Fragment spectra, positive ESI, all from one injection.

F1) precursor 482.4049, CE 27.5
55.055:2 / 57.071:70 C4H9+ / 69.071:8 C5H9+ / 71.086:59 C5H11+ / 73.066:3 / 83.086:3 / 85.102:38 C6H13+ / 89.060:100 / 97.102:3 / 99.117:8 C7H15+ / 107.071:5 C4H11O3+ / 111.117:5 C8H15+ / 113.133:8 C8H17+ / 127.148:3 / 130.086:3 / 133.086:63 / 177.112:28 / 183.210:2 / 195.123:4 / 239.150:3 / 271.263:5 / 283.175:34 C12H27O7+ / 315.289:5 / 421.351:2 / 465.379:26 C25H53O7+
Annotation?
Ion C25H56NO7+, likely [M+NH4]+ of C25H52O7; structure open. Class: Organooxygen compounds. Confidence 0.92.
Structure candidates for C25H52O7 [M+NH4]+, most likely first: CCCCCCCCCCCCCOCCOCCOCCOCCOCCOCCO: 0.30 | CC(C)CCCCCCCCCCOCCOCCOCCOCCOCCOCCO: 0.10 | none of these: 0.60

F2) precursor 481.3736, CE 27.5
55.055:3 / 57.071:38 C4H9+ / 71.086:29 C5H11+ / 73.066:7 C4H9O+ / 83.086:2 / 85.102:23 C6H13+ / 87.045:3 / 89.060:100 C4H9O2+ / 97.102:3 / 99.117:3 / 107.071:5 C4H11O3+ / 117.092:3 / 130.086:3 / 133.086:39 C6H13O3+ / 155.180:4 / 177.112:10 C8H17O4+ / 199.206:2
Identity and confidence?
The ion is C25H53O8+. Confidence 0.98.

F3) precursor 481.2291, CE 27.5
60.045:5 C2H6NO+ / 70.066:2 / 86.097:26 C5H12N+ / 87.056:5 C3H7N2O+ / 103.055:3 / 120.081:100 C8H10N+ / 128.107:4 / 137.060:4 / 167.070:2 / 173.129:28 C8H17N2O2+ / 201.123:12 C9H17N2O3+ / 281.113:26 C13H17N2O5+
Annotation?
Ion C22H33N4O8+, likely [M+H]+ of C22H32N4O8; structure open. Confidence 0.98.
Structure candidates for C22H32N4O8 [M+H]+, most likely first: CC(C)CC(NC(=O)C(N)CO)C(=O)NC(Cc1ccccc1)C(=O)NC(CC(=O)O)C(=O)O (in silico): 0.15 | CCC(C)C(NC(=O)C(N)CO)C(=O)NC(Cc1ccccc1)C(=O)NC(CC(=O)O)C(=O)O (in silico): 0.06 | none of these: 0.79

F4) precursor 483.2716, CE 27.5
51.062:2 / 55.055:19 C4H7+ / 57.034:9 C3H5O+ / 57.071:10 C4H9+ / 62.900:2 / 67.055:4 C5H7+ / 69.071:23 C5H9+ / 71.086:4 / 79.055:4 / 81.071:6 C6H9+ / 83.086:20 C6H11+ / 85.102:4 / 93.070:2 / 95.086:6 C7H11+ / 97.101:13 C7H13+ / 98.985:14 H4O4P+ / 111.117:4 / 155.010:8 C3H8O5P+ / 206.115:2 / 216.110:3 / 311.258:100 C19H35O3+ / 329.690:3 / 447.250:5 C22H40O7P+
Identity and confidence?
Ion C22H44O9P+, likely [M+H]+ of C22H43O9P; structure open. Confidence 0.98.

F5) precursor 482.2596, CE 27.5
55.055:6 C4H7+ / 57.034:5 C3H5O+ / 67.055:12 C5H7+ / 69.034:8 C4H5O+ / 69.071:10 C5H9+ / 70.066:5 / 79.055:8 C6H7+ / 81.034:6 C5H5O+ / 81.071:41 C6H9+ / 83.050:7 C5H7O+ / 83.086:5 C6H11+ / 85.029:10 C4H5O2+ / 85.065:4 / 86.097:4 / 91.055:13 C7H7+ / 93.071:9 C7H9+ / 95.086:11 C7H11+ / 97.029:5 C5H5O2+ / 97.065:5 C6H9O+ / 105.070:18 C8H9+ / 107.086:9 C8H11+ / 109.029:4 C6H5O2+ / 109.065:4 C7H9O+ / 109.102:4 / 119.086:16 C9H11+ / 121.101:12 C9H13+ / 123.117:16 C9H15+ / 127.039:5 C6H7O3+ / 147.117:42 C11H15+ / 157.101:4 / 165.128:18 C11H17O+ / 229.144:8 C12H21O4+ / 235.169:4 C15H23O2+ / 267.159:32 / 285.170:100 C15H25O5+ / 289.053:5
Best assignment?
Ion C21H40NO11+, likely [M+NH4]+ of C21H36O11; structure open. Confidence 0.93.

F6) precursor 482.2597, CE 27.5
53.039:4 C4H5+ / 55.019:7 C3H3O+ / 55.055:8 C4H7+ / 56.966:3 / 57.034:3 / 57.071:15 C4H9+ / 59.050:4 / 67.055:3 / 69.034:19 C4H5O+ / 69.071:59 C5H9+ / 71.050:6 C4H7O+ / 71.086:9 C5H11+ / 73.029:6 C3H5O2+ / 73.066:12 C4H9O+ / 79.055:3 / 81.034:18 C5H5O+ / 83.086:4 / 85.029:52 C4H5O2+ / 85.102:5 C6H13+ / 87.008:23 C3H3O3+ / 89.060:28 C4H9O2+ / 91.055:3 / 97.029:34 C5H5O2+ / 99.045:8 C5H7O2+ / 105.019:38 C3H5O4+ / 107.050:3 / 109.029:14 C6H5O2+ / 111.117:84 C8H15+ / 127.039:37 C6H7O3+ / 129.019:3 / 129.128:100 C8H17O+ / 145.050:18 C6H9O4+ / 159.029:9 C6H7O5+ / 199.169:15 C12H23O2+ / 217.179:13 C12H25O3+ / 231.050:8 C9H11O7+
Best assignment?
Ion C21H40NO11+, likely [M+NH4]+ of C21H36O11; structure open. Confidence 0.98.

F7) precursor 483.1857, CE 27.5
57.034:7 C3H5O+ / 67.055:10 C5H7+ / 69.034:11 C4H5O+ / 69.071:33 C5H9+ / 79.055:16 C6H7+ / 81.034:7 C5H5O+ / 81.071:14 C6H9+ / 85.029:11 C4H5O2+ / 91.055:7 C7H7+ / 93.070:7 C7H9+ / 95.086:7 C7H11+ / 97.029:5 C5H5O2+ / 97.065:97 C6H9O+ / 105.070:9 C8H9+ / 107.086:7 C8H11+ / 119.086:8 C9H11+ / 127.039:10 C6H7O3+ / 133.101:6 C10H13+ / 135.044:9 C8H7O2+ / 145.028:6 C9H5O2+ / 159.044:8 C10H7O2+ / 161.023:30 C9H5O3+ / 163.039:67 C9H7O3+ / 173.023:75 / 185.060:6 C12H9O2+ / 191.034:9 C10H7O4+ / 215.070:100 C13H11O3+ / 217.158:6 C15H21O+ / 235.097:15 C13H15O4+ / 241.086:19 C15H13O3+ / 259.096:36 C15H15O4+ / 273.112:23 C16H17O4+ / 291.123:87 C16H19O5+ / 397.182:6 / 439.193:20 / 483.182:40 C23H31O11+ precursor
Best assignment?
Ion C23H31O11+, likely [M+H]+ of C23H30O11; structure open. Confidence 0.91.

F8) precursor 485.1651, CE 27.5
70.066:4 / 84.081:2 / 97.065:4 / 179.034:23 C9H7O4+ / 207.029:28 C10H7O5+ / 208.036:7 / 209.044:23 C10H9O5+ / 305.102:100 C16H17O6+ / 306.105:2 / 323.112:18 C16H19O7+ / 485.161:2 C22H29O12+ precursor
Annotation?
Ion C22H29O12+, likely [M+H]+ of C22H28O12; structure open. Class: Coumarins and derivatives. Confidence 0.98.

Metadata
Species named by the depositors: Hemerocallis fulva
Acquired on: Q Exactive
Study: Reference metabolome of Hemerocallis fulva, several tissues, redundant spectra removed
